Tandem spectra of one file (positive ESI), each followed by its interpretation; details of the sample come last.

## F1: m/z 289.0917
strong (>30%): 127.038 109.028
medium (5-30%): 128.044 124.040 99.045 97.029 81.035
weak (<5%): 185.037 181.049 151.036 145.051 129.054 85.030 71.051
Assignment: The ion is C12H17O8+. Confidence 1.00. Retention time: 0.3 min.
Annotated peaks: 97.029 C5H5O2+ | 99.045 C5H7O2+ | 109.028 C6H5O2+ | 127.038 C6H7O3+

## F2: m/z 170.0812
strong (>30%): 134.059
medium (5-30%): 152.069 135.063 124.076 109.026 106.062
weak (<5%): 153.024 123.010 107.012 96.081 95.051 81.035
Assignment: Level 2: pyridoxine | C8H11NO3 | [M+H]+ | Cc1ncc(CO)c(CO)c1O. Retention time: 0.4 min.
Annotated peaks: 96.081 C6H10N+ (C2H2O3 lost) | 124.076 C7H10NO+ (CH2O2 lost) | 134.059 C8H8NO+ (2 H2O lost)

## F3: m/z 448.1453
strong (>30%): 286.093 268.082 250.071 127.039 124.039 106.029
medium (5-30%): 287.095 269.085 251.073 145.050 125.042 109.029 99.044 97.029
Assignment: Likely formula C18H25NO12 ([M+H]+, ion C18H26NO12+). Confidence 0.99. Retention time: 0.4 min.
Annotated peaks: 97.029 C5H5O2+ | 99.044 C5H7O2+ | 106.029 C6H4NO+ | 109.029 C6H5O2+ | 124.039 C6H6NO2+ | 127.039 C6H7O3+ | 145.050 C6H9O4+ | 250.071 C12H12NO5+ | 268.082 C12H14NO6+ | 286.093 C12H16NO7+
Structure candidates for C18H25NO12 [M+H]+, most likely first: O=C(OCC1OC(OC2(CO)OC(CO)C(O)C2O)C(O)C(O)C1O)c1cccnc1 (in silico) (0.16) | O=C(OCC1OC(OC2OC(CO)C(O)C(O)C2O)C(O)C(O)C1O)c1cccnc1 (in silico) (0.05) | other (0.79)

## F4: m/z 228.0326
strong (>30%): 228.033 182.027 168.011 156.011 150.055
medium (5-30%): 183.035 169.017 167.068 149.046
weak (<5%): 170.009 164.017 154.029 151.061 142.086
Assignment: Likely formula C9H9NO4S ([M+H]+, ion C9H10NO4S+). Confidence 0.95. Retention time: 0.5 min.
Annotated peaks: 150.055 C8H8NO2+ (CH2O2S lost) | 156.011 C6H6NO2S+ (C3H4O2 lost) | 168.011 C7H6NO2S+ (C2H4O2 lost) | 182.027 C8H8NO2S+ (CH2O2 lost) | 183.035 C8H9NO2S+• | 228.033 precursor
Structure candidates for C9H9NO4S [M+H]+, most likely first: O=C(O)C1CSc2cc(O)c(O)cc2N1 (in silico) (0.18) | O=C(O)C1CSc2c(O)ccc(O)c2N1 (in silico) (0.03) | other (0.79)

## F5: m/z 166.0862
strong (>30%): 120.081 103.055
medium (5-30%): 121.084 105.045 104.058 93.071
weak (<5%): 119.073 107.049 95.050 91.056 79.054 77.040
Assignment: [M+H]+ of Phenylalanine (C9H11NO2); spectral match. NC(Cc1ccccc1)C(=O)O. Retention time: 0.5 min.
Annotated peaks: 79.054 C6H7+ (C3H5NO2 lost) | 93.071 C7H9+ (C2H3NO2 lost) | 95.050 C6H7O+ (C3H5NO lost) | 103.055 C8H7+ (CH5NO2 lost) | 120.081 C8H10N+ phenylalanine immonium

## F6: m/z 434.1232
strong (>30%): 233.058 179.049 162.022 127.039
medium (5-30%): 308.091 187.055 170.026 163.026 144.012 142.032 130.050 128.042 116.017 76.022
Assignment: Likely formula C16H23N3O9S ([M+H]+, ion C16H24N3O9S+). Confidence 0.97. Retention time: 0.5 min.
Annotated peaks: 76.022 C2H6NS+ | 116.017 C4H6NOS+ | 127.039 C6H7O3+ | 130.050 C5H8NO3+ | 142.032 C6H8NOS+ | 144.012 C5H6NO2S+ | 162.022 C5H8NO3S+ | 170.026 C7H8NO2S+ | 308.091 C10H18N3O6S+

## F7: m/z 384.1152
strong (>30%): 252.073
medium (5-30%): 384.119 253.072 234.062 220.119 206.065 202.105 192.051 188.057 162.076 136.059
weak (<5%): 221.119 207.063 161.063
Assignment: S-N6-succinyladenosine, C14H17N5O8, [M+H]+, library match (level 2). SMILES O=C(O)CC(Nc1ncnc2c1ncn2C1OC(CO)C(O)C1O)C(=O)O. Retention time: 0.7 min.
Annotated peaks: 162.076 C6H12NO4+ | 188.057 C8H6N5O+ | 192.051 C7H6N5O2+ | 234.062 C9H8N5O3+ | 252.073 C9H10N5O4+ | 253.072 C13H9N4O2+ | 384.119 precursor

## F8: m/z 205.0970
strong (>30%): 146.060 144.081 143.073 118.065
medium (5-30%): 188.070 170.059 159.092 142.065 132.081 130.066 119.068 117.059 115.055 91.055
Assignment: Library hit: Tryptophan; C11H12N2O2; [M+H]+; NC(Cc1c[nH]c2ccccc12)C(=O)O. Retention time: 0.9 min.
Annotated peaks: 115.055 C9H7+ (C2H6N2O2 lost) | 118.065 C8H8N+ (C3H5NO2 lost) | 130.066 C9H8N+ indolylmethyl (quinolinium) | 132.081 C9H10N+ (C2H3NO2 lost) | 142.065 C10H8N+ (CH5NO2 lost) | 143.073 C10H9N+• | 144.081 C10H10N+ (CH3NO2 lost) | 146.060 C9H8NO+ (C2H5NO lost) | 159.092 C10H11N2+ tryptophan immonium | 170.059 C11H8NO+ (H2O + NH3 lost) | 188.070 C11H10NO2+ (NH3 lost)

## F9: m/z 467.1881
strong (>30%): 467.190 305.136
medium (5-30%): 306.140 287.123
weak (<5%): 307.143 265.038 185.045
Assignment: Likely formula C21H32O10 ([M+Na]+, ion C21H32NaO10+). Confidence 0.98. Retention time: 1.5 min.
Annotated peaks: 305.136 C15H22NaO5+ | 467.190 precursor

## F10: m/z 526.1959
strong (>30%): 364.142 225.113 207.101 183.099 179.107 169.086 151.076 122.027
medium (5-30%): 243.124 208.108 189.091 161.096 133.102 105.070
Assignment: The ion is C21H36NO12S+. Confidence 0.98. Retention time: 1.5 min.
Annotated peaks: 105.070 C8H9+ | 122.027 C3H8NO2S+ | 133.102 C10H13+ | 161.096 C11H13O+ | 169.086 C9H13O3+ | 179.107 C11H15O2+ | 189.091 C12H13O2+ | 207.101 C12H15O3+ | 225.113 C12H17O4+ | 364.142 C15H26NO7S+

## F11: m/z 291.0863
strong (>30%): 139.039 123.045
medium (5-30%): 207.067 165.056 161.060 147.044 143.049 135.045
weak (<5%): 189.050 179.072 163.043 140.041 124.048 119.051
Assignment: [M+H]+, C15H14O6, Oc1cc(O)c2c(c1)OC(c1ccc(O)c(O)c1)C(O)C2, epicatechin [level 2] The spectrum does not separate it from 3`,4,4`,5,7-Pentahydroxyflavan (Oc1cc(O)c2c(c1)OC(c1ccc(O)c(O)c1)CC2O). Retention time: 1.6 min.
Annotated peaks: 123.045 C7H7O2+ | 139.039 C7H7O3+ | 143.049 C10H7O+ | 147.044 C9H7O2+ | 161.060 C10H9O2+

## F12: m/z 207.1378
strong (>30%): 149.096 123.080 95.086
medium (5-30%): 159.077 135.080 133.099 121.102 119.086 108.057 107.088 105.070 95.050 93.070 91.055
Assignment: The ion is C13H19O2+. Confidence 1.00. Retention time: 3.2 min.
Annotated peaks: 91.055 C7H7+ | 93.070 C7H9+ | 95.050 C6H7O+ | 95.086 C7H11+ | 105.070 C8H9+ | 119.086 C9H11+ (C4H8O2 lost) | 121.102 C9H13+ (C4H6O2 lost) | 123.080 C8H11O+ (C5H8O lost) | 135.080 C9H11O+ (C4H8O lost) | 149.096 C10H13O+ (C3H6O lost)

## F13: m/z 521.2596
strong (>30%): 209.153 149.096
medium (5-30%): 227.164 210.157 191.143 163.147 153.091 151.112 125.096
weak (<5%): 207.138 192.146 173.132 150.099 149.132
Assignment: The ion is C24H41O12+. Confidence 1.00. Retention time: 3.2 min.
Annotated peaks: 125.096 C8H13O+ | 149.096 C10H13O+ | 151.112 C10H15O+ | 153.091 C9H13O2+ | 163.147 C12H19+ | 191.143 C13H19O+ | 209.153 C13H21O2+ | 227.164 C13H23O3+

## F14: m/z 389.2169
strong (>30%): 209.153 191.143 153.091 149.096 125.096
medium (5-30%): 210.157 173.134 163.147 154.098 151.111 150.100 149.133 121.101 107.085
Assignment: Likely formula C19H32O8 ([M+H]+, ion C19H33O8+). Class: Fatty Acyls. Confidence 0.99. Retention time: 3.3 min.
Annotated peaks: 107.085 C8H11+ | 121.101 C9H13+ | 125.096 C8H13O+ | 149.096 C10H13O+ | 149.133 C11H17+ | 151.111 C10H15O+ | 153.091 C9H13O2+ | 191.143 C13H19O+ | 209.153 C13H21O2+

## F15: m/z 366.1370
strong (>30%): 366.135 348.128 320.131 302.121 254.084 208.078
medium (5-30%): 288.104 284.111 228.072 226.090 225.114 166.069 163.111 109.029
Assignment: The ion is C18H24NO5S+. Confidence 0.92. Retention time: 3.3 min.
Annotated peaks: 109.029 C6H5O2+ | 163.111 C11H15O+ | 166.069 C9H12NS+ | 225.114 C15H15NO+• | 226.090 C11H16NO2S+ | 254.084 C12H16NO3S+ | 284.111 C17H18NOS+ (CH6O4 lost) | 288.104 C16H18NO2S+ (C2H6O3 lost) | 302.121 C17H20NO2S+ (CH2O2 + H2O lost) | 320.131 C17H22NO3S+ (CH2O2 lost) | 366.135 precursor

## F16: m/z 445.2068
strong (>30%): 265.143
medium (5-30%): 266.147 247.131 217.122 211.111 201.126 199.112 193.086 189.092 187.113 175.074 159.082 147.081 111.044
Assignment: Level 2: C21H32O10 | [M+H]+ | CC(C=CC1(O)C2(C)COC1(C)CC(OC1OC(CO)C(O)C(O)C1O)C2)=CC(=O)O No standard was run, so an isomer is possible. Retention time: 3.4 min.
Annotated peaks: 111.044 C6H7O2+ | 147.081 C10H11O+ | 175.074 C11H11O2+ | 189.092 C12H13O2+ | 193.086 C11H13O3+ | 199.112 C14H15O+ | 211.111 C15H15O+ | 217.122 C14H17O2+ | 265.143 C15H21O4+

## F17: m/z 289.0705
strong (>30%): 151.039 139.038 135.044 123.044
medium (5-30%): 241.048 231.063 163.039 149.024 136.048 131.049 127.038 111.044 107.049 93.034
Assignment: Likely formula C15H12O6 ([M+H]+, ion C15H13O6+). Confidence 0.94. Retention time: 3.6 min.
Annotated peaks: 93.034 C6H5O+ | 107.049 C7H7O+ | 111.044 C6H7O2+ | 123.044 C7H7O2+ | 127.038 C6H7O3+ | 131.049 C9H7O+ | 135.044 C8H7O2+ | 139.038 C7H7O3+ | 149.024 C8H5O3+ | 151.039 C8H7O3+ | 163.039 C9H7O3+
Structure candidates for C15H12O6 [M+H]+, most likely first: 2-(3,4-dihydroxyphenyl)-2H-chromene-3,5,7-triol, OC1=Cc2c(O)cc(O)cc2OC1c1ccc(O)c(O)c1 (0.12) | Oc1ccc2c(c1)OC1c3c(O)cc(O)cc3OC2C1O (0.06) | 2-(2,6-dihydroxyphenyl)-5,7-dihydroxy-4H-chromen-3-one, O=C1Cc2c(O)cc(O)cc2OC1c1c(O)cccc1O (0.05) | other (0.77)

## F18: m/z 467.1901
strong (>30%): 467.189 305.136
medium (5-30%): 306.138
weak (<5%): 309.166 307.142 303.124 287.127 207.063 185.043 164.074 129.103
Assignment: Likely formula C21H32O10 ([M+Na]+, ion C21H32NaO10+). Confidence 0.97. Retention time: 3.7 min.
Annotated peaks: 305.136 C15H22NaO5+ | 467.189 precursor

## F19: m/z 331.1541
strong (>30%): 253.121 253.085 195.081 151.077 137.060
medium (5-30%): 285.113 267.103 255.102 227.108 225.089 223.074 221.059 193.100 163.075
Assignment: Likely formula C19H22O5 ([M+H]+, ion C19H23O5+). Confidence 0.98. Retention time: 3.8 min.
Annotated peaks: 137.060 C8H9O2+ | 163.075 C10H11O2+ | 195.081 C14H11O+ | 253.085 C16H13O3+ (C3H10O2 lost) | 253.121 C17H17O2+ (C2H6O3 lost) | 255.102 C16H15O3+ (C3H8O2 lost) | 285.113 C17H17O4+ (C2H6O lost)

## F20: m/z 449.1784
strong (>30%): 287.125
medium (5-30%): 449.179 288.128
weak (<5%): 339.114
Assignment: Likely formula C21H30O9 ([M+Na]+, ion C21H30NaO9+). Confidence 0.93. Retention time: 3.8 min.
Annotated peaks: 287.125 C15H20NaO4+ | 449.179 precursor

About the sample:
Source given for the study: food metagenome
MS platform: maXis
This injection: material: Mango_raw
Study: Qemistree Food data set with inputs
